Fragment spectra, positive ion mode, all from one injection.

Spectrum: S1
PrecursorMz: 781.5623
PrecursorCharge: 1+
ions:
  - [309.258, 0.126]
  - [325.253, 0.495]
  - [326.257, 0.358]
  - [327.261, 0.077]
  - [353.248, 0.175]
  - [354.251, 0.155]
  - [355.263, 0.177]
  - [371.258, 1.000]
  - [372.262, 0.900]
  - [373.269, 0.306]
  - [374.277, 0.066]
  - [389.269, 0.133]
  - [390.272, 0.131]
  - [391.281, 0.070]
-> Ion formula C48H77O8+; adduct and structure open. Class: Steroids and steroid derivatives. Estimated probability 0.95. tR 342 s.
Candidates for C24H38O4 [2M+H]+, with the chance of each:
- 12-Ketolithocholic acid, CC(CCC(=O)O)C1CCC2C3CCC4CC(O)CCC4(C)C3CC(=O)C12C: 0.30
- none of these: 0.70

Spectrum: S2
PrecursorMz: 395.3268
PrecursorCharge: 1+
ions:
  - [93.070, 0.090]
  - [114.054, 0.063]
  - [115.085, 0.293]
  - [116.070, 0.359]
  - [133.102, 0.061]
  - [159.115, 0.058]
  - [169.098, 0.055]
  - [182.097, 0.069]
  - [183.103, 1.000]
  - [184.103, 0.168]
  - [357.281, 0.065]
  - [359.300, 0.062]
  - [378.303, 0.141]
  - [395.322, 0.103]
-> Ion C23H43N2O3+, likely [M+H]+ of C23H42N2O3; structure open. Class: Carboxylic acids and derivatives. Estimated probability 0.85. tR 356 s.

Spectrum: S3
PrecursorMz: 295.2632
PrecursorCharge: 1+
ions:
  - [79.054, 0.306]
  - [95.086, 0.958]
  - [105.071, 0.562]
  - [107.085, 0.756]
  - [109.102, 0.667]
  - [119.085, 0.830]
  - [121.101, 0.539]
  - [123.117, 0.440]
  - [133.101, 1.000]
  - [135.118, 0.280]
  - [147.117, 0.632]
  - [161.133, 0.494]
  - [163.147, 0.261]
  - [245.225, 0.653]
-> Ion formula C19H35O2+; adduct and structure open. Class: Fatty Acyls. Estimated probability 1.00. tR 457 s.

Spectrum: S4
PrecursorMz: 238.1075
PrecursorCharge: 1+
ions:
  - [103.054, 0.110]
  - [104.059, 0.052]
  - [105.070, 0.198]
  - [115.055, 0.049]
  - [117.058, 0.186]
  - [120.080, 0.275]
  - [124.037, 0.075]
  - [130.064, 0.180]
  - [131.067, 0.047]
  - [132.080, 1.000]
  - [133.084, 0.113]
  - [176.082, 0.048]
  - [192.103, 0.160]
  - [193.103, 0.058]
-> Ion C12H16NO4+, likely [M+H]+ of C12H15NO4; structure open. Class: Carboxylic acids and derivatives. Estimated probability 0.95. tR 36 s.
Candidates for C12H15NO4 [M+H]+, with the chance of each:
- 2-[(2-methoxyacetyl)amino]-3-phenylpropanoic acid, COCC(=O)NC(Cc1ccccc1)C(=O)O: 0.13
- N-lactoyl-phenylalanine, CC(O)C(=O)NC(Cc1ccccc1)C(=O)O: 0.06
- none of these: 0.81

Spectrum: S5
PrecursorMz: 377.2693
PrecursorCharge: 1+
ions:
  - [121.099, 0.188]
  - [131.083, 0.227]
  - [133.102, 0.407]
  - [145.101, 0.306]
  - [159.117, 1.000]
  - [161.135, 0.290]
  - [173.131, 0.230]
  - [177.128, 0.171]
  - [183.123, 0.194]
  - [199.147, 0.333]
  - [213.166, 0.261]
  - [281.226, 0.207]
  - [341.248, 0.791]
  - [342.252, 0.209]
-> Ion formula C23H37O4+; adduct and structure open. Class: Steroids and steroid derivatives. Estimated probability 0.99. tR 276 s.
Candidates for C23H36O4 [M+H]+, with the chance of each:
- CC(CC(=O)O)C1CCC2C3CC(O)C4CC(=O)CCC4(C)C3CCC12C: 0.08
- CC(CC(=O)O)C1CCC2C3C=CC4CC(O)CCC4(C)C3CC(O)C12C: 0.04
- none of these: 0.88

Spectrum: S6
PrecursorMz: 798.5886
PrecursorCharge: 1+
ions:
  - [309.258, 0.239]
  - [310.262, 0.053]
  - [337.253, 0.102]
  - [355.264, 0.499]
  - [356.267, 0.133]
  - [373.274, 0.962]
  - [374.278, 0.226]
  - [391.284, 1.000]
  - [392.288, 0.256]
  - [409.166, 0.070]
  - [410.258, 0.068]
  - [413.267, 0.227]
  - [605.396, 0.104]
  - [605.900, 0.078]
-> Ion formula C48H80NO8+; adduct and structure open. This ion alone may not settle the call. Estimated probability 0.92. tR 340 s.

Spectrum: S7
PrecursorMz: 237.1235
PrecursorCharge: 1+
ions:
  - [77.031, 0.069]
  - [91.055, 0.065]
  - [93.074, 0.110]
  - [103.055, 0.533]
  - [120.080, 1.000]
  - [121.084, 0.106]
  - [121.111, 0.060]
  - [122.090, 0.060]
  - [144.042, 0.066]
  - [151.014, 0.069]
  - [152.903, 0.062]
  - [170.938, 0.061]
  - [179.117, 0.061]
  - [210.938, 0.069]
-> Ion C12H17N2O3+, likely [M+H]+ of C12H16N2O3; structure open. Class: Carboxylic acids and derivatives. Estimated probability 0.91. tR 96 s.

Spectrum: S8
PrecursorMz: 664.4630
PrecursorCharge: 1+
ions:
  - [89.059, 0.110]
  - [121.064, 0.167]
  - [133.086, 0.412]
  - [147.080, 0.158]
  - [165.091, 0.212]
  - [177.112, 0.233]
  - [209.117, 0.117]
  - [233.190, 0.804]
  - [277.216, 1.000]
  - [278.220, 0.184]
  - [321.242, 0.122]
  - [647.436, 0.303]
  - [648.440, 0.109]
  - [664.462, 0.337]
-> Ion C34H66NO11+, likely [M+NH4]+ of C34H62O11; structure open. Estimated probability 0.95. tR 397 s.
Candidates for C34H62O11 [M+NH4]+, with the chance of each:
- Oxtoxynol-10, CC(C)(C)CC(C)(C)c1ccc(OCCOCCOCCOCCOCCOCCOCCOCCOCCOCCO)cc1: 0.47
- CCCCCCCCc1ccc(OCCOCCOCCOCCOCCOCCOCCOCCOCCOCCO)cc1: 0.09
- CCCCCC(C)(C)c1ccc(OCCOCCOCCOCCOCCOCCOCCOCCOCCOCCO)cc1: 0.03
- none of these: 0.41

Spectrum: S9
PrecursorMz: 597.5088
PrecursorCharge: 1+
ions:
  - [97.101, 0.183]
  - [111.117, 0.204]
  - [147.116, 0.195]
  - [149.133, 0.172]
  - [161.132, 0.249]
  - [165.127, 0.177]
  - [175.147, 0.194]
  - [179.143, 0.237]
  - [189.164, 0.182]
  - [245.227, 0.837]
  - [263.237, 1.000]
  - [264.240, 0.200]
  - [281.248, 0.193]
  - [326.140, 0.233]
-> Ion formula C36H69O6+; adduct and structure open. Class: Fatty Acyls. Estimated probability 0.99. tR 405 s.

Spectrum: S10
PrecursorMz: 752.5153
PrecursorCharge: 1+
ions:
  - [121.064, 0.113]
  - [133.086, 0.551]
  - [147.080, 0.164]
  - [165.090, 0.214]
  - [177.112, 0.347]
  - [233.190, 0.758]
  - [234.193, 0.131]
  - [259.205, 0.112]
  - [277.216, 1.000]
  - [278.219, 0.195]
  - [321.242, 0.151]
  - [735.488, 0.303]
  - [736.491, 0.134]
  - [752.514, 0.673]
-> Ion C38H74NO13+, likely [M+NH4]+ of C38H70O13; structure open. Estimated probability 0.99. tR 398 s.
Candidates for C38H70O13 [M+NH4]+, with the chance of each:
- CC(C)(C)CC(C)(C)c1ccc(OCCOCCOCCOCCOCCOCCOCCOCCOCCOCCOCCOCCO)cc1: 0.48
- CCCCCCCCc1ccc(OCCOCCOCCOCCOCCOCCOCCOCCOCCOCCOCCOCCO)cc1: 0.12
- none of these: 0.40

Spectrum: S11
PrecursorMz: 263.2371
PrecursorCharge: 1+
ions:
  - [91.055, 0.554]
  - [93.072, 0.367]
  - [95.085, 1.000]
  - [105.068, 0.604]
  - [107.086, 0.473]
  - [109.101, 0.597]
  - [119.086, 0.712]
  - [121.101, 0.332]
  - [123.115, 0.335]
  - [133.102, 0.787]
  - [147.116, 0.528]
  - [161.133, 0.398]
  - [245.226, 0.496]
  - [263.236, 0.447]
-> Ion formula C18H31O+; adduct and structure open. Class: Fatty Acyls. Estimated probability 1.00. Possibly an in-source product of S9. tR 403 s.

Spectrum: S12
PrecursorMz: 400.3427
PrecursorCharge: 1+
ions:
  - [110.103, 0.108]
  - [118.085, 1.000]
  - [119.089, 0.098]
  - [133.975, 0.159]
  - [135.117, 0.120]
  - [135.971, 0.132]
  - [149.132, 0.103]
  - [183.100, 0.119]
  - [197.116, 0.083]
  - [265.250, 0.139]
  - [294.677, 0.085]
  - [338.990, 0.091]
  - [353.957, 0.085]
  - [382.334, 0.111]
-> Ion formula C23H46NO4+; adduct and structure open. Estimated probability 0.96. tR 419 s.

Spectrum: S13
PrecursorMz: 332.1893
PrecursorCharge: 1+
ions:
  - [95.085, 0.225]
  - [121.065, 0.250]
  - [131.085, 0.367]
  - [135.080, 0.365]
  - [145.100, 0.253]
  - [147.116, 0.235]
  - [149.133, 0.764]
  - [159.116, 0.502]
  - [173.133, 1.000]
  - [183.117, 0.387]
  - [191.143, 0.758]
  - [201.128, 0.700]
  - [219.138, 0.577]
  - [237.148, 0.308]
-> Ion formula C16H30NO4S+; adduct and structure open. Estimated probability 0.90. tR 246 s.

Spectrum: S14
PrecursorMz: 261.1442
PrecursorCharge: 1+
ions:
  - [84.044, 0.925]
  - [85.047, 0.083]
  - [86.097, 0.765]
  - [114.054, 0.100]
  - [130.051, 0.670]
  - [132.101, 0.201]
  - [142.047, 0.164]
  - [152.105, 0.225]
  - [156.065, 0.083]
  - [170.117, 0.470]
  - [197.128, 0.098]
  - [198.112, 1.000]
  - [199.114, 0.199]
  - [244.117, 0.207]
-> [M+H]+ of C11H20N2O5. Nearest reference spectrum gamma-Glutamylleucine, CC(C)CC(N=C(O)CCC(N)C(=O)O)C(=O)O; the fit is partial, so an isomer is as likely. Class: Carboxylic acids and derivatives. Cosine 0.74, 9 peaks. tR 50 s.

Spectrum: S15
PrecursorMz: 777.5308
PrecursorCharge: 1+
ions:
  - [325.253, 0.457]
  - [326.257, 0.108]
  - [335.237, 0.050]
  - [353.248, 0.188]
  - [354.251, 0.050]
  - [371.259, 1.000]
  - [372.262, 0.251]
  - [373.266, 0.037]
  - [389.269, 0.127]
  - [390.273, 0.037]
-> Ion formula C48H73O8+; adduct and structure open. Class: Steroids and steroid derivatives. Estimated probability 1.00. tR 343 s.

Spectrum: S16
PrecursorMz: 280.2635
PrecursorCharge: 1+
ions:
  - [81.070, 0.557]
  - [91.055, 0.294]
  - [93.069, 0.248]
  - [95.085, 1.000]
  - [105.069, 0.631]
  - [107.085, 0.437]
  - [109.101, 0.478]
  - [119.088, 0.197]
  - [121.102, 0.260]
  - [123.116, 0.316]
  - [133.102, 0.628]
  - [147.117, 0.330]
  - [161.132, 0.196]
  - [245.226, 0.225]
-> Ion formula C18H34NO+; adduct and structure open. Estimated probability 0.99. tR 444 s.

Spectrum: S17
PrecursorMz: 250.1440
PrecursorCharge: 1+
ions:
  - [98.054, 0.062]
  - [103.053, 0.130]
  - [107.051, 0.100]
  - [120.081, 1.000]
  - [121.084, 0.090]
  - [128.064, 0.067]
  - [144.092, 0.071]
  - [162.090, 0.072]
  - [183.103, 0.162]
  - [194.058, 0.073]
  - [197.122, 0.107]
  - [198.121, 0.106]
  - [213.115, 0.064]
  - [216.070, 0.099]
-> Ion formula C14H20NO3+; adduct and structure open. Class: Carboxylic acids and derivatives. Estimated probability 0.98. tR 260 s.

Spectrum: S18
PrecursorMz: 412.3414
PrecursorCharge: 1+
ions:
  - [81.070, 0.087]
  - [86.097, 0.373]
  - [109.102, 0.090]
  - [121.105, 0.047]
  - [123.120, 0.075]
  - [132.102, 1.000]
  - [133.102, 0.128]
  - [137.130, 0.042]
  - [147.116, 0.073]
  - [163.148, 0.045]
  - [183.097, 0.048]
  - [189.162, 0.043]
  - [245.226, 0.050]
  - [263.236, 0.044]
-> Ion formula C24H46NO4+; adduct and structure open. Class: Carboxylic acids and derivatives. Estimated probability 1.00. tR 413 s.

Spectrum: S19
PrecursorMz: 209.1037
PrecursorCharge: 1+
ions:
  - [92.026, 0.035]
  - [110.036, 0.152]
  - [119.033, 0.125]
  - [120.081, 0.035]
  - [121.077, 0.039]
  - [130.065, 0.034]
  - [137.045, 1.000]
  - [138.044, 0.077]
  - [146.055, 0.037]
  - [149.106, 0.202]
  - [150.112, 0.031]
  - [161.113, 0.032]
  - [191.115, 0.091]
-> Ion C9H13N4O2+, likely [M+H]+ of C9H12N4O2; structure open. Class: Imidazopyrimidines. Estimated probability 0.93. tR 36 s.

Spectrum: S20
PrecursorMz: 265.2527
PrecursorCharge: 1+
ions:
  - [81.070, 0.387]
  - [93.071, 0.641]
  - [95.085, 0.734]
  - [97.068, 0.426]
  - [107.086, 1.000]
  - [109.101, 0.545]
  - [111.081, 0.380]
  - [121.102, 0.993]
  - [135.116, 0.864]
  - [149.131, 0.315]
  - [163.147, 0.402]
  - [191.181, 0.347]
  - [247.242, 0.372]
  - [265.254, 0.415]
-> Ion formula C18H33O+; adduct and structure open. Estimated probability 1.00. tR 424 s.

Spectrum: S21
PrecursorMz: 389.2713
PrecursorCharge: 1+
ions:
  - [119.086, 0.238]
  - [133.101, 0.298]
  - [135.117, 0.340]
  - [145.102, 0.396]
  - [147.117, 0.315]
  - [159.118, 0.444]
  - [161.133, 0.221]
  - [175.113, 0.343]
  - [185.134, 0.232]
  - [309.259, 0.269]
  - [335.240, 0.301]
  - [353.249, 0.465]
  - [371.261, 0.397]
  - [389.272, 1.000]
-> [M+H]+ of C24H36O4; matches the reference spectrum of CC(CCC(=O)O)C1CCC2C3CC(=O)C4CC(=O)CCC4(C)C3CCC12C. Isomers are not excluded. tR 311 s.

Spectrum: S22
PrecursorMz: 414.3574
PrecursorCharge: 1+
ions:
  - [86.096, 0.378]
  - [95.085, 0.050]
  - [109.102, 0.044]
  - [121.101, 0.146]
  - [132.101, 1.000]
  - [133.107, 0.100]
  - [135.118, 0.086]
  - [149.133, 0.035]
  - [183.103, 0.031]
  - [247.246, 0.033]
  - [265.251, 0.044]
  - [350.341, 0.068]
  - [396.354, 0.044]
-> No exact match. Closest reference: FA 18:1 amide of leucine ([M+H]+ 396.3472), shifted by +18.0106 (+H2O). (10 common, 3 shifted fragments) Ion formula C24H48NO4+. Suggests water added: a hydrated form, or a less dehydrated ion of the same compound. The link is tentative. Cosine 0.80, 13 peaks. tR 431 s.

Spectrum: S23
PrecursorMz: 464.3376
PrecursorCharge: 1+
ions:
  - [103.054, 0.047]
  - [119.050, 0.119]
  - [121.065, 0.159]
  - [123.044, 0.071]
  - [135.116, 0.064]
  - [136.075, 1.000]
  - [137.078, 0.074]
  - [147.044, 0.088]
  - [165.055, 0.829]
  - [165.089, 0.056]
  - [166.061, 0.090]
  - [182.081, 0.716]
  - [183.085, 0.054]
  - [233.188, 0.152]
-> Ion C27H46NO5+, likely [M+H]+ of C27H45NO5; structure open. Class: Carboxylic acids and derivatives. Estimated probability 0.96. tR 396 s.

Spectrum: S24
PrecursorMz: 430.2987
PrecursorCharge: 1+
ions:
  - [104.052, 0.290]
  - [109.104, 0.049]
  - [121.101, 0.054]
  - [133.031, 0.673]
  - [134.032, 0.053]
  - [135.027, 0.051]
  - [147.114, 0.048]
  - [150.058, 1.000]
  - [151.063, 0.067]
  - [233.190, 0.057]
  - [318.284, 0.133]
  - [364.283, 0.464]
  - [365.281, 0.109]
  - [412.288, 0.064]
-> Ion C23H44NO4S+, likely [M+H]+ of C23H43NO4S; structure open. Class: Carboxylic acids and derivatives. Estimated probability 0.96. tR 396 s.

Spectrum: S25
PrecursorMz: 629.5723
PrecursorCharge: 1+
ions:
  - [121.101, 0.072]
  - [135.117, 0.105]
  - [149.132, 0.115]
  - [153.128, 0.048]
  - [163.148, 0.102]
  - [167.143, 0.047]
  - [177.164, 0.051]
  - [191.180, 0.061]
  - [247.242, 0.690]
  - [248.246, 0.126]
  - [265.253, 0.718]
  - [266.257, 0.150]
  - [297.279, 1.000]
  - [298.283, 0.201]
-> Ion formula C38H77O6+; adduct and structure open. Class: Fatty Acyls. Estimated probability 0.99. tR 480 s.

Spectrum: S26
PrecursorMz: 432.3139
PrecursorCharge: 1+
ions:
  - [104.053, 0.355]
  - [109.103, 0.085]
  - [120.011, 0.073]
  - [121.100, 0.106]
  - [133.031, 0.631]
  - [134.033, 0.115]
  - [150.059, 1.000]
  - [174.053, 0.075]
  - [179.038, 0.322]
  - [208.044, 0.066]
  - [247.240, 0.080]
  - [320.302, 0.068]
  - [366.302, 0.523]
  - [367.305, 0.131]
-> Ion C23H46NO4S+, likely [M+H]+ of C23H45NO4S; structure open. Class: Carboxylic acids and derivatives. Estimated probability 0.94. tR 416 s.
Candidates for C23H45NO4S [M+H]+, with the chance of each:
- CCCCCCC(O)CCCCCCCCCCC(=O)NC(CCSC)C(=O)O (in silico): 0.17
- none of these: 0.83

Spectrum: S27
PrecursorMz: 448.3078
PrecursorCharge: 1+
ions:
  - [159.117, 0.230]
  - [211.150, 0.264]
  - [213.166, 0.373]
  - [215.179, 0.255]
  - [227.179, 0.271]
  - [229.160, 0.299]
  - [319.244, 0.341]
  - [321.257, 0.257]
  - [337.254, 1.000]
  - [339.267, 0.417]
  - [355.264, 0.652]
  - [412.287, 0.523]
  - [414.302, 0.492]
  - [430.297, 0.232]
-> Ion formula C26H42NO5+; adduct and structure open. Class: Steroids and steroid derivatives. Estimated probability 1.00. tR 323 s.

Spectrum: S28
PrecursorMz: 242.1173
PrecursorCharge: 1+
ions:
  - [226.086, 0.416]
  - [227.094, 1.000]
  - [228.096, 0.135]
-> Ion C15H16NO2+, likely [M+H]+ of C15H15NO2; structure open. Estimated probability 0.97. tR 263 s.
Candidates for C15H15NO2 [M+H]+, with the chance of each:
- CC1(C)CCc2c1nc1ccccc1c2C(=O)O: 0.16
- none of these: 0.84

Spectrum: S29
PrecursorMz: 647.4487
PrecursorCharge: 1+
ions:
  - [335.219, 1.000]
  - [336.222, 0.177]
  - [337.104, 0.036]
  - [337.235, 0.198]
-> Ion formula C36H64NaO8+; adduct and structure open. Estimated probability 0.98. tR 356 s.

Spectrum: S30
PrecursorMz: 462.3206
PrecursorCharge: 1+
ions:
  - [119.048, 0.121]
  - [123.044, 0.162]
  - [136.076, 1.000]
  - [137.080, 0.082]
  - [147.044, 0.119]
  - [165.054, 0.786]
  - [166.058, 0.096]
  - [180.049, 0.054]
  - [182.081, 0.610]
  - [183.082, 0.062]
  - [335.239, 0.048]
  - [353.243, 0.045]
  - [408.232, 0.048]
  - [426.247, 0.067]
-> Ion C27H44NO5+, likely [M+H]+ of C27H43NO5; structure open. Class: Carboxylic acids and derivatives. Estimated probability 0.97. tR 376 s.

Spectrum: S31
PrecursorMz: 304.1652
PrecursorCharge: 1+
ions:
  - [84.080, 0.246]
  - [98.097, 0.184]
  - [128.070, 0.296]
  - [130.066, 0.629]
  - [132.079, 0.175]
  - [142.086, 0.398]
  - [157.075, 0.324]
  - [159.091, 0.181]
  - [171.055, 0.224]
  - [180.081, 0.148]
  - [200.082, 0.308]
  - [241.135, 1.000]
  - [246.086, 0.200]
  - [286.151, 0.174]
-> Ion formula probably C16H22N3O3+. Estimated probability 0.54. tR 41 s.

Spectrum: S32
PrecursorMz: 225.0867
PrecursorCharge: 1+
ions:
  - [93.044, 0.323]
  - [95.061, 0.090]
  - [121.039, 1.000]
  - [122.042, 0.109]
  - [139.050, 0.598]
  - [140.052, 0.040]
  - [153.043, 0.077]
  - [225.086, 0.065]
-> Ion C10H13N2O4+, likely [M+H]+ of C10H12N2O4; structure open. Estimated probability 0.99. tR 25 s.
Candidates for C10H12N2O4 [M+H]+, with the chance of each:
- CC(CC(=O)O)OC(=O)C=Cc1c[nH]cn1 (in silico): 0.16
- 3-[1-(1-acetyloxyethyl)imidazol-4-yl]prop-2-enoic acid, CC(=O)OC(C)n1cnc(C=CC(=O)O)c1: 0.07
- O=C(O)CCCOC(=O)C=Cc1c[nH]cn1 (in silico): 0.03
- none of these: 0.74

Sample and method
Organism or sample type: Mus musculus
Instrument: impact
Health: healthy
Method: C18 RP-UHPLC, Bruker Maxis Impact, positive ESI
Extract: methanol-water (1:1)
Material: caecum tissue
Data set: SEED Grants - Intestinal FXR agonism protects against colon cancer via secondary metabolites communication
